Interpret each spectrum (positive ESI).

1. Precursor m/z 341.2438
81.0705|5% (C6H9+)
83.0861|5% (C6H11+)
84.0812|5% (C5H10N+)
85.0653|4%
94.0656|21% (C6H8N+)
95.0496|11% (C6H7O+)
95.0858|4%
111.0806|3%
111.0919|22% (C6H11N2+)
112.0760|85% (C6H10NO+)
114.0919|7% (C6H12NO+)
128.1072|6% (C7H14NO+)
129.1024|16% (C6H13N2O+)
140.1069|4%
147.0802|4% (C10H11O+ (loss of C8H22N2O3))
178.1229|13% (C11H16NO+ (loss of C7H17NO3))
190.1221|8%
192.1379|5% (C12H18NO+ (loss of C6H15NO3))
195.1488|16% (C11H19N2O+ (loss of C7H14O3))
196.1332|14% (C11H18NO2+ (loss of C7H15NO2))
203.1793|13% (C15H23+ (loss of C3H10N2O4))
204.1378|6%
206.1176|4%
207.1492|21% (C12H19N2O+ (loss of C6H14O3))
208.1331|17% (C12H18NO2+ (loss of C6H15NO2))
209.1651|14% (C12H21N2O+ (loss of C6H12O3))
210.1488|7% (C12H20NO2+ (loss of C6H13NO2))
213.1597|35% (C11H21N2O2+ (loss of C7H12O2))
221.1648|29% (C13H21N2O+ (loss of C5H12O3))
222.1486|19% (C13H20NO2+ (loss of C5H13NO2))
225.1596|37% (C12H21N2O2+ (loss of C6H12O2))
227.1754|36% (C12H23N2O2+ (loss of C6H10O2))
239.1751|57% (C13H23N2O2+ (loss of C5H10O2))
305.2222|61% (C18H29N2O2+ (loss of 2 H2O))
306.3243|3%
323.2328|100% (C18H31N2O3+ (loss of H2O))
What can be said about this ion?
C18H33N2O4+; most likely C18H32N2O4 as [M+H]+. No structure assigned. Estimated probability 0.86. It comes off at 5.0 min.

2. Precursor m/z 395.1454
136.0393|83% (C7H6NO2+)
154.0498|12% (C7H8NO3+)
164.0342|100% (C8H6NO3+)
182.0448|18% (C8H8NO4+)
191.0815|7% (C10H11N2O2+)
209.0920|13% (C10H13N2O3+ (loss of C8H10O5))
219.0764|8% (C11H11N2O3+ (loss of C7H12O5))
219.1739|3%
237.0869|85% (C11H13N2O4+ (loss of C7H10O4))
247.0715|3%
265.0818|36% (C12H13N2O5+ (loss of C6H10O3))
349.1392|5% (C17H21N2O6+ (loss of CH2O2))
377.1346|8% (C18H21N2O7+ (loss of H2O))
395.1472|5% (C18H23N2O8+ precursor)
Annotation?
C18H23N2O8+; most likely C18H22N2O8 as [M+H]+. No structure assigned. Likely class: Benzene and substituted derivatives. Estimated probability 0.99. It comes off at 5.0 min.
Possible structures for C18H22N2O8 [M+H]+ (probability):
- CC1OC(=O)C(C)C(O)C(C)OC(=O)C1NC(=O)c1cccc(NC=O)c1O: 0.48
- CCC1C(=O)OC(C)C(NC(=O)c2cccc(NC=O)c2O)C(=O)OCC1O (in silico): 0.04
- not listed: 0.48

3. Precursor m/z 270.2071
81.0706|7% (C6H9+ (loss of C9H19NO3))
93.0705|5% (C7H9+ (loss of C8H19NO3))
95.0861|6% (C7H11+ (loss of C8H17NO3))
103.0218|4%
105.0703|6% (C8H9+ (loss of C7H19NO3))
107.0861|5% (C8H11+ (loss of C7H17NO3))
109.1014|16% (C8H13+ (loss of C7H15NO3))
118.0324|24%
119.0495|3%
119.0857|10% (C9H11+ (loss of C6H17NO3))
120.0482|14%
121.0286|7% (C7H5O2+ (loss of C8H23NO))
121.1014|3%
123.1169|4% (C9H15+ (loss of C6H13NO3))
133.0648|4%
133.1013|8% (C10H13+ (loss of C5H15NO3))
137.0598|8% (C8H9O2+ (loss of C7H19NO))
139.0752|6% (C8H11O2+ (loss of C7H17NO))
144.0443|4%
147.0807|4%
147.1169|6% (C11H15+ (loss of C4H13NO3))
151.0755|9%
154.0975|5%
157.0972|4%
161.1325|100% (C12H17+ (loss of C3H11NO3))
163.1483|6% (C12H19+ (loss of C3H9NO3))
165.0910|4%
179.1431|12% (C12H19O+ (loss of C3H9NO2))
189.1276|11% (C13H17O+ (loss of C2H11NO2))
198.0918|8%
207.1379|64% (C13H19O2+ (loss of C2H9NO))
211.1229|15%
252.0786|3%
Identity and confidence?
C15H28NO3+; most likely C15H24O3 as [M+NH4]+. No structure assigned. Estimated probability 0.91. It comes off at 5.0 min.

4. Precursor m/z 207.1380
79.0549|6% (C6H7+ (loss of C7H12O2))
81.0705|17% (C6H9+ (loss of C7H10O2))
83.0861|3%
91.0547|9% (C7H7+ (loss of C6H12O2))
93.0703|12% (C7H9+ (loss of C6H10O2))
95.0860|13% (C7H11+ (loss of C6H8O2))
105.0702|23% (C8H9+ (loss of C5H10O2))
107.0858|11% (C8H11+ (loss of C5H8O2))
109.0288|5% (C6H5O2+ (loss of C7H14))
109.1015|27% (C8H13+ (loss of C5H6O2))
111.0442|3%
119.0494|16% (C8H7O+ (loss of C5H12O))
119.0857|32% (C9H11+ (loss of C4H8O2))
121.1014|12% (C9H13+ (loss of C4H6O2))
123.1170|6% (C9H15+ (loss of C4H4O2))
125.0597|3%
133.0648|12% (C9H9O+ (loss of C4H10O))
133.1012|18% (C10H13+ (loss of C3H6O2))
135.1169|3%
137.0598|9% (C8H9O2+ (loss of C5H10))
139.0754|5% (C8H11O2+ (loss of C5H8))
147.0804|8% (C10H11O+ (loss of C3H8O))
147.1169|14% (C11H15+ (loss of C2H4O2))
151.0754|9% (C9H11O2+ (loss of C4H8))
161.1325|100% (C12H17+ (loss of CH2O2))
163.1480|5% (C12H19+ (loss of CO2))
171.1167|4% (C13H15+ (loss of 2 H2O))
179.1431|12% (C12H19O+ (loss of CO))
189.1271|12% (C13H17O+ (loss of H2O))
207.1379|18% (C13H19O2+ precursor)
What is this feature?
Ion formula C13H19O2+; adduct and structure open. Estimated probability 1.00. It comes off at 5.0 min.

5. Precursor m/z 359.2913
79.0548|8% (C6H7+)
91.0547|7% (C7H7+)
93.0704|5% (C7H9+)
95.0859|13% (C7H11+)
96.0813|41% (C6H10N+)
97.0288|7% (C5H5O2+)
97.0652|5% (C6H9O+)
99.0810|4% (C6H11O+)
111.0446|4%
114.0916|80% (C6H12NO+)
116.0707|4%
116.1072|5% (C6H14NO+)
131.1179|6% (C6H15N2O+)
132.1016|4%
133.0498|12% (C5H9O4+)
149.1323|6% (C11H17+)
154.1229|5% (C9H16NO+)
173.1329|4%
191.1434|8% (C13H19O+ (loss of C6H20N2O3))
194.1540|6% (C12H20NO+ (loss of C7H19NO3))
208.1700|8%
209.1537|5%
211.1813|13% (C12H23N2O+ (loss of C7H16O3))
212.1642|21% (C12H22NO2+ (loss of C7H17NO2))
225.1960|17% (C13H25N2O+ (loss of C6H14O3))
226.1797|25% (C13H24NO2+ (loss of C6H15NO2))
229.1912|50% (C12H25N2O2+ (loss of C7H14O2))
243.2069|34% (C13H27N2O2+ (loss of C6H12O2))
261.2166|6% (C13H29N2O3+ (loss of C6H10O))
306.2069|5%
306.2885|4%
306.3168|4%
323.2692|100% (C19H35N2O2+ (loss of 2 H2O))
324.2170|5%
341.2800|80% (C19H37N2O3+ (loss of H2O))
359.2892|13% (C19H39N2O4+ precursor)
What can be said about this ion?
C19H39N2O4+; most likely C19H38N2O4 as [M+H]+. No structure assigned. Estimated probability 0.96. It comes off at 5.0 min.

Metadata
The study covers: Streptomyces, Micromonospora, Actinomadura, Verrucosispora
Instrument: Q Exactive
Preparation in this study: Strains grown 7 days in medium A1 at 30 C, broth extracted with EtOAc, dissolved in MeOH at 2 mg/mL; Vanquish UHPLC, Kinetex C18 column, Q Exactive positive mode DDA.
This injection: extract: ethyl acetate; medium: medium A1; method: Q Exactive, C18, positive mode; material: bacterial culture crude extract; strain: PTE-036; time: 7 days
Project: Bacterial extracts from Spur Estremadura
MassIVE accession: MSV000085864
